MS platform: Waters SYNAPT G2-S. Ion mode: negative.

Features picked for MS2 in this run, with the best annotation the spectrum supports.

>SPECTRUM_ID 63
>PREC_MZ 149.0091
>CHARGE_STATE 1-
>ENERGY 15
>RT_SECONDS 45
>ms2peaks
1. 72.992 262 = C2HO3- (loss of C2H4O3)
2. 72.995 836
3. 75.009 999 = C2H3O3- (loss of C2H2O3)
4. 89.024 699
END
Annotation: Composition C4H5O6-; not identified further.

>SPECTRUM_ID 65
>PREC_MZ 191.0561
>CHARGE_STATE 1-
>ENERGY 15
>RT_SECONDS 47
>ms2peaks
1. 67.019 58 = C4H3O-
2. 70.044 48
3. 71.012 46
4. 73.029 48 = C3H5O2-
5. 81.034 38 = C5H5O-
6. 83.014 52 = C4H3O2-
7. 85.029 179 = C4H5O2-
8. 87.009 103 = C3H3O3-
9. 93.035 69 = C6H5O- (loss of CH6O5)
10. 96.970 45
11. 99.009 114 = C4H3O3- (loss of C3H8O3)
12. 106.903 39
13. 109.028 78 = C6H5O2- (loss of CH6O4)
14. 111.008 413 = C5H3O3- (loss of C2H8O3)
15. 112.014 83
16. 113.025 76 = C5H5O3- (loss of C2H6O3)
17. 117.020 193 = C4H5O4- (loss of C3H6O2)
18. 124.007 43
19. 128.045 46
20. 129.018 40 = C5H5O4- (loss of C2H6O2)
21. 132.946 40
22. 141.995 50
23. 146.848 81
24. 154.996 80
25. 166.017 75
26. 171.026 38
27. 175.060 45
28. 191.056 999 = C7H11O6- (precursor)
END
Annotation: Composition C7H11O6-; not identified further.

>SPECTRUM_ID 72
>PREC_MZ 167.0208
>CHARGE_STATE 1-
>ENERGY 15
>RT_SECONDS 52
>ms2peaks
1. 69.009 74 = C2HN2O- (loss of C3H2N2O2)
2. 96.020 76 = C3H2N3O- (loss of C2HNO2)
3. 96.049 41
4. 124.016 999 = C4H2N3O2- (loss of HNCO)
5. 167.020 554 = C5H3N4O3- (precursor)
END
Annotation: Composition C5H3N4O3-; not identified further.
